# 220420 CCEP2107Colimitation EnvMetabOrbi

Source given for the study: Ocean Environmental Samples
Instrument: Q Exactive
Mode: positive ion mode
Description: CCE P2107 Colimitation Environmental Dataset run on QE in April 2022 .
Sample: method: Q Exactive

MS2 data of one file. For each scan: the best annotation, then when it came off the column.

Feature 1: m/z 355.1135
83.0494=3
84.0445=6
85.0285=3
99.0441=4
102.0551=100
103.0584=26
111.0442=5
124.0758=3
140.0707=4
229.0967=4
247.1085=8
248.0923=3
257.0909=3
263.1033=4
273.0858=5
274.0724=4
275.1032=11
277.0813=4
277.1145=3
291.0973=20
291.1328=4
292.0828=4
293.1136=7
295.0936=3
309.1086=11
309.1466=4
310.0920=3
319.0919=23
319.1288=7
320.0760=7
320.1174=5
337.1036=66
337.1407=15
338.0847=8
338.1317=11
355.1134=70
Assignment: Likely formula C15H18N2O8 ([M+H]+, ion C15H19N2O8+). (p = 0.84). RT 1.04 min.
Assigned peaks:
- 355.1134 precursor
- 337.1036 C15H17N2O7+ loss of H2O
- 320.0760 C15H14NO7+ loss of H2O + NH3
- 319.0919 C15H15N2O6+ loss of 2 H2O
- 309.1086 C14H17N2O6+ loss of CH2O2
- 293.1136 C14H17N2O5+ loss of CH2O3
- 292.0828 C14H14NO6+ loss of CH5NO2
- 291.0973 C14H15N2O5+ loss of CH2O2 + H2O
- 275.1032 C14H15N2O4+ loss of CH4O4
- 263.1033 C13H15N2O4+ loss of C2H4O4
- 247.1085 C13H15N2O3+ loss of C2H4O5
- 111.0442 C6H7O2+
- 102.0551 C4H8NO2+
- 84.0445 C4H6NO+

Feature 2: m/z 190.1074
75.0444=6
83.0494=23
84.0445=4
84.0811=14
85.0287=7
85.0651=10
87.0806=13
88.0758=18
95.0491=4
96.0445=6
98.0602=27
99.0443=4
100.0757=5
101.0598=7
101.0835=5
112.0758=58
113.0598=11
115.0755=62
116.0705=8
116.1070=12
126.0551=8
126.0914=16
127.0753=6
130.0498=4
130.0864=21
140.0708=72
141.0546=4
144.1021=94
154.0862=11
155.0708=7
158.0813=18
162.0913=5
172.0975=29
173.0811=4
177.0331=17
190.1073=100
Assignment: The ion is C8H16NO4+. (p = 1.00). RT 1.70 min.
Assigned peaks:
- 190.1073 precursor
- 173.0811 C8H13O4+ loss of NH3
- 172.0975 C8H14NO3+ loss of H2O
- 158.0813 C7H12NO3+ loss of CH4O
- 155.0708 C8H11O3+ loss of H2O + NH3
- 154.0862 C8H12NO2+ loss of 2 H2O
- 144.1021 C7H14NO2+ loss of CH2O2
- 141.0546 C7H9O3+ loss of CH7NO
- 140.0708 C7H10NO2+ loss of CH6O2
- 130.0864 C6H12NO2+ loss of C2H4O2
- 127.0753 C7H11O2+ loss of CH5NO2
- 126.0914 C7H12NO+ loss of CH2O2 + H2O
- 126.0551 C6H8NO2+ loss of C2H8O2
- 116.1070 C6H14NO+ loss of C2H2O3
- 116.0705 C5H10NO2+ loss of C3H6O2
- 115.0755 C6H11O2+ loss of C2H5NO2
- 113.0598 C6H9O2+ loss of C2H7NO2
- 112.0758 C6H10NO+ loss of C2H6O3
- 101.0598 C5H9O2+ loss of C3H7NO2
- 100.0757 C5H10NO+ loss of C3H6O3
- 99.0443 C5H7O2+ loss of C3H9NO2
- 98.0602 C5H8NO+ loss of C3H8O3
- 96.0445 C5H6NO+ loss of C3H10O3
- 95.0491 C6H7O+ loss of C2H9NO3
- 88.0758 C4H10NO+ loss of C4H6O3
- 87.0806 C5H11O+ loss of C3H5NO3
- 85.0651 C5H9O+ loss of C3H7NO3
- 85.0287 C4H5O2+ loss of C4H11NO2
- 84.0811 C5H10N+ loss of C3H6O4
- 84.0445 C4H6NO+ loss of C4H10O3
- 83.0494 C5H7O+ loss of C3H9NO3
- 75.0444 C3H7O2+ loss of C5H9NO2

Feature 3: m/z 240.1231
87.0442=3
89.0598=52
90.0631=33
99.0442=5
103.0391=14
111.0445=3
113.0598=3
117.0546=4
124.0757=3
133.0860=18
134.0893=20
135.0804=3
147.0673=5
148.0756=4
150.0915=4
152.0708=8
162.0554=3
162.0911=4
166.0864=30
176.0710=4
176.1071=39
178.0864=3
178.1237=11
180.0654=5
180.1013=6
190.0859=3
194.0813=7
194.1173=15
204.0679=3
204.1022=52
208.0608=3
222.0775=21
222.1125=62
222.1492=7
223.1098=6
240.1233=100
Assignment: Likely formula C12H17NO4 ([M+H]+, ion C12H18NO4+). (p = 0.98). RT 2.31 min.
Assigned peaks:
- 240.1233 precursor
- 222.1125 C12H16NO3+ loss of H2O
- 204.1022 C12H14NO2+ loss of 2 H2O
- 194.1173 C11H16NO2+ loss of CH2O2
- 194.0813 C10H12NO3+ loss of C2H6O
- 190.0859 C11H12NO2+ loss of CH6O2
- 180.1013 C10H14NO2+ loss of C2H4O2
- 180.0654 C9H10NO3+ loss of C3H8O
- 178.1237 C11H16NO+ loss of CH2O3
- 178.0864 C10H12NO2+ loss of C2H6O2
- 176.1071 C11H14NO+ loss of CH2O2 + H2O
- 176.0710 C10H10NO2+ loss of C2H8O2
- 166.0864 C9H12NO2+ loss of C3H6O2
- 162.0911 C10H12NO+ loss of C2H6O3
- 162.0554 C9H8NO2+ loss of C3H10O2
- 152.0708 C8H10NO2+ loss of C4H8O2
- 150.0915 C9H12NO+ loss of C3H6O3
- 148.0756 C9H10NO+ loss of C3H8O3
- 124.0757 C7H10NO+ loss of C5H8O3
- 117.0546 C5H9O3+ loss of C7H9NO
- 113.0598 C6H9O2+ loss of C6H9NO2
- 111.0445 C6H7O2+ loss of C6H11NO2
- 103.0391 C4H7O3+ loss of C8H11NO
- 99.0442 C5H7O2+ loss of C7H11NO2
- 89.0598 C4H9O2+ loss of C8H9NO2
- 87.0442 C4H7O2+ loss of C8H11NO2

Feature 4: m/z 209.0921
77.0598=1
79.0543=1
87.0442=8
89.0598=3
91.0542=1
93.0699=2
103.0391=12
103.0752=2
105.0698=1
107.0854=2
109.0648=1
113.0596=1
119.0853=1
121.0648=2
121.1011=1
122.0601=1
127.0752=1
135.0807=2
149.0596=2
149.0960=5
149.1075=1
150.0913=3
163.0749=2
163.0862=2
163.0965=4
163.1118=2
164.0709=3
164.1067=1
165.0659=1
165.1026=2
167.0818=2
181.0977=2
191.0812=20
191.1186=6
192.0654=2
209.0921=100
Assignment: The ion is C10H13N2O3+. (p = 0.99). RT 1.66 min.
Assigned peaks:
- 209.0921 precursor
- 192.0654 C10H10NO3+ loss of NH3
- 191.0812 C10H11N2O2+ loss of H2O
- 181.0977 C9H13N2O2+ loss of CO
- 167.0818 C8H11N2O2+ loss of C2H2O
- 165.1026 C9H13N2O+ loss of CO2
- 165.0659 C8H9N2O2+ loss of C2H4O
- 164.0709 C9H10NO2+ loss of CH3NO
- 163.0862 C9H11N2O+ loss of CH2O2
- 150.0913 C9H12NO+ loss of CHNO2
- 149.0596 C9H9O2+ loss of CH4N2O
- 127.0752 C7H11O2+ loss of C3H2N2O
- 122.0601 C7H8NO+ loss of C3H5NO2
- 121.0648 C8H9O+ loss of C2H4N2O2
- 119.0853 C9H11+ loss of CH2N2O3
- 113.0596 C6H9O2+ loss of C4H4N2O
- 109.0648 C7H9O+ loss of C3H4N2O2
- 107.0854 C8H11+ loss of C2H2N2O3
- 105.0698 C8H9+ loss of C2H4N2O3
- 103.0391 C4H7O3+ loss of C6H6N2
- 93.0699 C7H9+ loss of C3H4N2O3
- 91.0542 C7H7+ loss of C3H6N2O3
- 89.0598 C4H9O2+ loss of C6H4N2O
- 87.0442 C4H7O2+ loss of C6H6N2O
- 79.0543 C6H7+ loss of C4H6N2O3
- 77.0598 C3H9O2+ loss of C7H4N2O

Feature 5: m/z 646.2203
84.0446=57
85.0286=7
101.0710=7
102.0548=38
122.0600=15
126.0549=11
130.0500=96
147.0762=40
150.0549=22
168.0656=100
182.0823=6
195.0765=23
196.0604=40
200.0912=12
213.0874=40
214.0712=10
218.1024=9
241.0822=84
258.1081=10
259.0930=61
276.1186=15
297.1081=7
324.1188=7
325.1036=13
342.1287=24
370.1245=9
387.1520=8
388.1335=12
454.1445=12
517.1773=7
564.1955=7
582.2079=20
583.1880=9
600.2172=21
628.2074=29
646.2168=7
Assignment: Likely formula C25H35N5O15 ([M+H]+, ion C25H36N5O15+). Class: Carboxylic acids and derivatives. (p = 0.95). RT 1.09 min.
Assigned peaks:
- 646.2168 precursor
- 600.2172 C24H34N5O13+ loss of CH2O2
- 583.1880 C24H31N4O13+ loss of CH5NO2
- 564.1955 C24H30N5O11+ loss of CH6O4
- 517.1773 C20H29N4O12+ loss of C5H7NO3
- 454.1445 C16H26N2O13+•
- 387.1520 C15H23N4O8+
- 370.1245 C15H20N3O8+
- 325.1036 C14H17N2O7+
- 324.1188 C14H18N3O6+
- 297.1081 C13H17N2O6+
- 276.1186 C10H18N3O6+
- 259.0930 C10H15N2O6+
- 258.1081 C10H16N3O5+
- 241.0822 C10H13N2O5+
- 218.1024 C9H16NO5+
- 214.0712 C9H12NO5+
- 213.0874 C9H13N2O4+
- 200.0912 C9H14NO4+
- 196.0604 C9H10NO4+
- 195.0765 C9H11N2O3+
- 182.0823 C9H12NO3+
- 168.0656 C8H10NO3+
- 150.0549 C8H8NO2+
- 147.0762 C5H11N2O3+
- 130.0500 C5H8NO3+
- 126.0549 C6H8NO2+
- 122.0600 C7H8NO+
- 102.0548 C4H8NO2+
- 101.0710 C4H9N2O+
- 85.0286 C4H5O2+
- 84.0446 C4H6NO+

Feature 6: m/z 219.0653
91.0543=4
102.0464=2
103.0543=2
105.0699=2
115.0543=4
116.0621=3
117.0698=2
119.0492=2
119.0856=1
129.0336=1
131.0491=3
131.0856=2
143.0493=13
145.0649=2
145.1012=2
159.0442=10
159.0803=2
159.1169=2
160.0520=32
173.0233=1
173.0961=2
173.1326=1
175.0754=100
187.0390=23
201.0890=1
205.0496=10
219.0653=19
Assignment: The ion is C12H11O4+. (p = 1.00). RT 5.77 min.
Assigned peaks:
- 219.0653 precursor
- 205.0496 C11H9O4+ loss of CH2
- 187.0390 C11H7O3+ loss of CH4O
- 175.0754 C11H11O2+ loss of CO2
- 160.0520 C10H8O2+•
- 159.0442 C10H7O2+ loss of C2H4O2
- 143.0493 C10H7O+ loss of C2H4O3
- 91.0543 C7H7+ loss of C5H4O4

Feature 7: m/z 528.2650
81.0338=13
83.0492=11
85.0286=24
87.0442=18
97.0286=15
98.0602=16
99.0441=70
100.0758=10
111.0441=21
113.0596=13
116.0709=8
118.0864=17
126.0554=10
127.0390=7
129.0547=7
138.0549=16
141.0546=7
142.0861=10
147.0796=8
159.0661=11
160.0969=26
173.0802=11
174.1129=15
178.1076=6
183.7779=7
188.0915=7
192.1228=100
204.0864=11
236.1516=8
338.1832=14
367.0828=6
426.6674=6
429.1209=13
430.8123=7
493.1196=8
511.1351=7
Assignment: Likely formula C22H41NO13 ([M+H]+, ion C22H42NO13+). Class: Organooxygen compounds. (p = 0.91). RT 0.96 min.
Assigned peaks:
- 204.0864 C8H14NO5+
- 192.1228 C8H18NO4+
- 188.0915 C8H14NO4+
- 178.1076 C7H16NO4+
- 174.1129 C8H16NO3+
- 173.0802 C8H13O4+
- 160.0969 C7H14NO3+
- 159.0661 C7H11O4+
- 147.0796 C10H11O+
- 142.0861 C7H12NO2+
- 141.0546 C7H9O3+
- 138.0549 C7H8NO2+
- 129.0547 C6H9O3+
- 127.0390 C6H7O3+
- 126.0554 C6H8NO2+
- 118.0864 C5H12NO2+
- 116.0709 C5H10NO2+
- 113.0596 C6H9O2+
- 111.0441 C6H7O2+
- 100.0758 C5H10NO+
- 99.0441 C5H7O2+
- 98.0602 C5H8NO+
- 97.0286 C5H5O2+
- 87.0442 C4H7O2+
- 85.0286 C4H5O2+
- 83.0492 C5H7O+
- 81.0338 C5H5O+

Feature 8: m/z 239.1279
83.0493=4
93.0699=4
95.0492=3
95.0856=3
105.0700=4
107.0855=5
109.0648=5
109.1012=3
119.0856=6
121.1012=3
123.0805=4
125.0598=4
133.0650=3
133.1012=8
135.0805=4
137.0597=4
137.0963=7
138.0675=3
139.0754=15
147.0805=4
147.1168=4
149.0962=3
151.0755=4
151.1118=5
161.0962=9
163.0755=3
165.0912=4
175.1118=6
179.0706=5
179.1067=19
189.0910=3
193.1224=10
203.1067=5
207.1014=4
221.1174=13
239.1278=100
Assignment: Level 3: related to the [M+H-H2O]+ ion of artemisinin, CC1CCC2C(C)C(=O)OC3OC4(C)CCC1C32OO4, with -C2H2 (-26.0157 Da). Ion formula C13H19O4+. The scaffold is a hypothesis. RT 5.41 min.
Assigned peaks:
- 239.1278 precursor
- 221.1174 C13H17O3+ loss of H2O
- 207.1014 C12H15O3+ loss of CH4O
- 203.1067 C13H15O2+ loss of 2 H2O
- 193.1224 C12H17O2+ loss of CH2O2
- 189.0910 C12H13O2+ loss of CH6O2
- 179.1067 C11H15O2+ loss of C2H4O2
- 175.1118 C12H15O+ loss of CH2O2 + H2O
- 165.0912 C10H13O2+ loss of C3H6O2
- 163.0755 C10H11O2+ loss of C3H8O2
- 161.0962 C11H13O+ loss of C2H6O3
- 151.1118 C10H15O+ loss of C3H4O3
- 151.0755 C9H11O2+ loss of C4H8O2
- 149.0962 C10H13O+ loss of C3H6O3
- 147.1168 C11H15+ loss of C2H4O4
- 147.0805 C10H11O+ loss of C3H8O3
- 139.0754 C8H11O2+ loss of C5H8O2
- 137.0963 C9H13O+ loss of C4H6O3
- 133.0650 C9H9O+ loss of C4H10O3
- 125.0598 C7H9O2+ loss of C6H10O2
- 123.0805 C8H11O+ loss of C5H8O3
- 119.0856 C9H11+ loss of C4H8O4
- 109.0648 C7H9O+ loss of C6H10O3
- 107.0855 C8H11+ loss of C5H8O4
- 105.0700 C8H9+ loss of C5H10O4
- 95.0856 C7H11+ loss of C6H8O4
- 95.0492 C6H7O+ loss of C7H12O3
- 93.0699 C7H9+ loss of C6H10O4
- 83.0493 C5H7O+ loss of C8H12O3

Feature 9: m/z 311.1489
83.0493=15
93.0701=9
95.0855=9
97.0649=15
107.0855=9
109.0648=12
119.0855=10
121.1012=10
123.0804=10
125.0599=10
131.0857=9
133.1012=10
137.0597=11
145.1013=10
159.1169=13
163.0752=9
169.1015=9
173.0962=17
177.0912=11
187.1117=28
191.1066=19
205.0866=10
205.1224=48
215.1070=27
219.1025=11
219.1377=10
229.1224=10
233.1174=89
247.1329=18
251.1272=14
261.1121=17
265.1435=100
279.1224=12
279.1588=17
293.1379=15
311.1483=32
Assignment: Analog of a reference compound (COC(=O)C1=CC(O)C23OOC1CC2(C)CCC3C(C)C); mass difference +13.9793, +O -H2. Ion C16H23O6+, neutral C16H22O6. Treat the relationship as a lead only. RT 6.40 min.
Assigned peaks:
- 311.1483 precursor
- 293.1379 C16H21O5+ loss of H2O
- 279.1224 C15H19O5+ loss of CH4O
- 265.1435 C15H21O4+ loss of CH2O2
- 261.1121 C15H17O4+ loss of CH6O2
- 247.1329 C15H19O3+ loss of CH2O2 + H2O
- 233.1174 C14H17O3+ loss of C2H6O3
- 229.1224 C15H17O2+ loss of CH6O4
- 219.1377 C14H19O2+ loss of C2H4O4
- 219.1025 C13H15O3+ loss of C3H8O3
- 215.1070 C14H15O2+ loss of C2H8O4
- 205.1224 C13H17O2+ loss of C3H6O4
- 205.0866 C12H13O3+ loss of C4H10O3
- 191.1066 C12H15O2+ loss of C4H8O4
- 187.1117 C13H15O+ loss of C3H8O5
- 173.0962 C12H13O+ loss of C4H10O5
- 163.0752 C10H11O2+ loss of C6H12O4
- 159.1169 C12H15+ loss of C4H8O6
- 137.0597 C8H9O2+ loss of C8H14O4
- 131.0857 C10H11+ loss of C6H12O6
- 123.0804 C8H11O+ loss of C8H12O5
- 119.0855 C9H11+ loss of C7H12O6
- 109.0648 C7H9O+
- 107.0855 C8H11+
- 97.0649 C6H9O+
- 95.0855 C7H11+
- 93.0701 C7H9+
- 83.0493 C5H7O+

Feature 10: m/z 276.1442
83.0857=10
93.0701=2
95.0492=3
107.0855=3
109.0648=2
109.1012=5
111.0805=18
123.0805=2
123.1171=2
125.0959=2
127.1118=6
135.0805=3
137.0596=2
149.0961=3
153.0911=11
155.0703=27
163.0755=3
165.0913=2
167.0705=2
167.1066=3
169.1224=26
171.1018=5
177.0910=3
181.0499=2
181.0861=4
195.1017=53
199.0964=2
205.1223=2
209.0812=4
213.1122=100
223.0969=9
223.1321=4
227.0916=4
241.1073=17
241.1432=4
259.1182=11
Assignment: The ion is C12H22NO6+. (p = 1.00). RT 4.19 min.
Assigned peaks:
- 259.1182 C12H19O6+ loss of NH3
- 241.1073 C12H17O5+ loss of H2O + NH3
- 223.0969 C12H15O4+ loss of 2 H2O + NH3
- 213.1122 C11H17O4+ loss of CH5NO2
- 195.1017 C11H15O3+ loss of CH7NO3
- 181.0861 C10H13O3+ loss of C2H9NO3
- 171.1018 C9H15O3+ loss of C3H7NO3
- 169.1224 C10H17O2+ loss of C2H5NO4
- 155.0703 C8H11O3+ loss of C4H11NO3
- 153.0911 C9H13O2+ loss of C3H9NO4
- 127.1118 C8H15O+ loss of C4H7NO5
- 111.0805 C7H11O+ loss of C5H11NO5
- 109.1012 C8H13+ loss of C4H9NO6
- 83.0857 C6H11+ loss of C6H11NO6

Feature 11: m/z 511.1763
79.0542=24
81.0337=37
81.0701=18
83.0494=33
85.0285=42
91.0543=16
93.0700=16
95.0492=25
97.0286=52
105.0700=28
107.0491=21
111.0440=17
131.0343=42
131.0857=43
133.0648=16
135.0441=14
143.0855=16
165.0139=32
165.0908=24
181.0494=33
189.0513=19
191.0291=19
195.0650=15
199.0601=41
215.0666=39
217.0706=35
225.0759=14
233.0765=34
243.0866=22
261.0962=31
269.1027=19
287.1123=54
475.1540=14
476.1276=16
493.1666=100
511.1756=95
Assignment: Ion C23H29ClFN4O6+; neutral C23H28ClFN4O6, RDBE 11; structure open. RT 1.55 min.
Assigned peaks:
- 511.1756 precursor
- 493.1666 C23H27ClFN4O5+ loss of H2O
- 475.1540 C23H25ClFN4O4+ loss of 2 H2O
- 287.1123 C8H20ClN4O5+
- 261.0962 C6H18ClN4O5+
- 215.0666 C8H11N2O5+
- 143.0855 C11H11+
- 133.0648 C9H9O+
- 131.0857 C10H11+
- 131.0343 C5H7O4+
- 107.0491 C7H7O+
- 105.0700 C8H9+
- 95.0492 C6H7O+
- 93.0700 C7H9+
- 91.0543 C7H7+
- 85.0285 C4H5O2+
- 83.0494 C5H7O+
- 81.0701 C6H9+
- 79.0542 C6H7+

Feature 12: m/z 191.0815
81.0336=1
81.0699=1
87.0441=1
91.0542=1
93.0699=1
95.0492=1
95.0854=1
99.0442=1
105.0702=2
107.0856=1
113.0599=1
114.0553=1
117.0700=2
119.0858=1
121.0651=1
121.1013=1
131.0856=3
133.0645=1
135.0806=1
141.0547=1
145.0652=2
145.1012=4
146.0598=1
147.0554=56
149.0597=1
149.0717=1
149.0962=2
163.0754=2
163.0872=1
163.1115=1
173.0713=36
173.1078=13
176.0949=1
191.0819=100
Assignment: Likely formula C10H10N2O2 ([M+H]+, ion C10H11N2O2+). (p = 0.89). RT 3.54 min.
Ranked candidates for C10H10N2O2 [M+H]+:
- 3-(2-Hydroxyethyl)quinazolin-4(3H)-one, O=c1c2ccccc2ncn1CCO 10%
- 2-[(1S)-1-hydroxyethyl]-1H-quinazolin-4-one, CC(O)c1nc(O)c2ccccc2n1 5%
- something else 85%
Assigned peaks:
- 191.0819 precursor
- 173.0713 C10H9N2O+ loss of H2O
- 147.0554 C8H7N2O+ loss of C2H4O

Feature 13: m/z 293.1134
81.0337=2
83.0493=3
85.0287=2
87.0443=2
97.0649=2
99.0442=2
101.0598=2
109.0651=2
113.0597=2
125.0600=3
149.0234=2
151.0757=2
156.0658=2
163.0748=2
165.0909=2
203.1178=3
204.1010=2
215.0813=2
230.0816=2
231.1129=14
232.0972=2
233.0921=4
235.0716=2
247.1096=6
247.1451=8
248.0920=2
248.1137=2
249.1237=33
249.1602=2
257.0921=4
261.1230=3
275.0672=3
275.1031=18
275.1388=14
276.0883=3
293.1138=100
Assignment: The ion is C14H17N2O5+. (p = 0.99). RT 1.36 min.
Assigned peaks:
- 293.1138 precursor
- 275.1031 C14H15N2O4+ loss of H2O
- 257.0921 C14H13N2O3+ loss of 2 H2O
- 249.1237 C13H17N2O3+ loss of CO2
- 248.0920 C13H14NO4+ loss of CH3NO
- 235.0716 C11H11N2O4+ loss of C3H6O
- 233.0921 C12H13N2O3+ loss of C2H4O2
- 232.0972 C13H14NO3+ loss of CH3NO2
- 231.1129 C13H15N2O2+ loss of CH2O3
- 230.0816 C13H12NO3+ loss of CH5NO2
- 215.0813 C12H11N2O2+ loss of C2H6O3
- 203.1178 C12H15N2O+ loss of C2H2O4
- 165.0909 C10H13O2+ loss of C4H4N2O3
- 163.0748 C10H11O2+ loss of C4H6N2O3
- 156.0658 C7H10NO3+ loss of C7H7NO2
- 151.0757 C9H11O2+ loss of C5H6N2O3
- 149.0234 C8H5O3+ loss of C6H12N2O2
- 125.0600 C7H9O2+ loss of C7H8N2O3
- 113.0597 C6H9O2+ loss of C8H8N2O3
- 109.0651 C7H9O+ loss of C7H8N2O4
- 101.0598 C5H9O2+ loss of C9H8N2O3
- 99.0442 C5H7O2+ loss of C9H10N2O3
- 97.0649 C6H9O+ loss of C8H8N2O4
- 87.0443 C4H7O2+
- 85.0287 C4H5O2+
- 83.0493 C5H7O+
- 81.0337 C5H5O+

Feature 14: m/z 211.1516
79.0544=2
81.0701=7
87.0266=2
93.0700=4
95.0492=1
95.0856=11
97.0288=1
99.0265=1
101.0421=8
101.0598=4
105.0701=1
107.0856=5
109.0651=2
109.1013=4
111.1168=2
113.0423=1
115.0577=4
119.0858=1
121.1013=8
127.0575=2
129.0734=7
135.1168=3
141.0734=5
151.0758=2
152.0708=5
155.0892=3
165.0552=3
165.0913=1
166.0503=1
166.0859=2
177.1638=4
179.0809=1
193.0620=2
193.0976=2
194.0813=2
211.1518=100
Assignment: The ion is C13H23S+. (p = 0.99). RT 0.75 min.
Assigned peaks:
- 211.1518 precursor
- 177.1638 C13H21+ loss of H2S
- 155.0892 C9H15S+ loss of C4H8
- 141.0734 C8H13S+ loss of C5H10
- 135.1168 C10H15+ loss of C3H8S
- 129.0734 C7H13S+ loss of C6H10
- 127.0575 C7H11S+ loss of C6H12
- 119.0858 C9H11+ loss of C4H12S
- 115.0577 C6H11S+ loss of C7H12
- 113.0423 C6H9S+ loss of C7H14
- 111.1168 C8H15+ loss of C5H8S
- 109.1013 C8H13+ loss of C5H10S
- 107.0856 C8H11+ loss of C5H12S
- 105.0701 C8H9+ loss of C5H14S
- 101.0421 C5H9S+ loss of C8H14
- 99.0265 C5H7S+ loss of C8H16
- 95.0856 C7H11+ loss of C6H12S
- 93.0700 C7H9+ loss of C6H14S
- 87.0266 C4H7S+ loss of C9H16
- 81.0701 C6H9+ loss of C7H14S
- 79.0544 C6H7+ loss of C7H16S

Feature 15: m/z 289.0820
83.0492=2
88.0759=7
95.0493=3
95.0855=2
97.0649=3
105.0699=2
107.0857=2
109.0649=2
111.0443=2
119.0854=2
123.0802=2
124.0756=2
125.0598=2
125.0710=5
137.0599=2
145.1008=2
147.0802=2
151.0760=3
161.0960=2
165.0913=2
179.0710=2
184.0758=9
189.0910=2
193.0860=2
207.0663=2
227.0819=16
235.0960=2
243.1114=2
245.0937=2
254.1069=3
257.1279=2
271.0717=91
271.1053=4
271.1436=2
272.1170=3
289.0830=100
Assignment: Ion formula probably C14H13N2O5+. (p = 0.63). RT 2.54 min.
Assigned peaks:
- 289.0830 precursor
- 271.0717 C14H11N2O4+ loss of H2O
- 227.0819 C13H11N2O2+ loss of CH2O3
- 184.0758 C12H10NO+ loss of C2H3NO4
- 125.0710 C6H9N2O+ loss of C8H4O4

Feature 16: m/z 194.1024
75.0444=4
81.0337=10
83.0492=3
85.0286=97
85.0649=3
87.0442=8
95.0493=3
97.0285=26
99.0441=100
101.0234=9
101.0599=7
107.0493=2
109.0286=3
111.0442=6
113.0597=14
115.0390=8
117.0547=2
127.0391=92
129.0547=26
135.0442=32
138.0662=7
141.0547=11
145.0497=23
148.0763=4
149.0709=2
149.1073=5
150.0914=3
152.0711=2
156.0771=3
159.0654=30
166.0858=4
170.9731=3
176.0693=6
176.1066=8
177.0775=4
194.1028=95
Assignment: Likely formula C7H12O5 ([M+NH4]+, ion C7H16NO5+). (p = 0.98). RT 0.96 min.
Assigned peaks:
- 194.1028 precursor
- 159.0654 C7H11O4+ loss of H2O + NH3
- 145.0497 C6H9O4+ loss of CH7NO
- 141.0547 C7H9O3+ loss of 2 H2O + NH3
- 129.0547 C6H9O3+ loss of CH7NO2
- 127.0391 C6H7O3+ loss of CH9NO2
- 115.0390 C5H7O3+ loss of C2H9NO2
- 113.0597 C6H9O2+ loss of CH7NO3
- 111.0442 C6H7O2+ loss of CH9NO3
- 101.0599 C5H9O2+ loss of C2H7NO3
- 101.0234 C4H5O3+ loss of C3H11NO2
- 99.0441 C5H7O2+ loss of C2H9NO3
- 97.0285 C5H5O2+ loss of C2H11NO3
- 87.0442 C4H7O2+ loss of C3H9NO3
- 85.0286 C4H5O2+ loss of C3H11NO3
- 81.0337 C5H5O+ loss of C2H11NO4
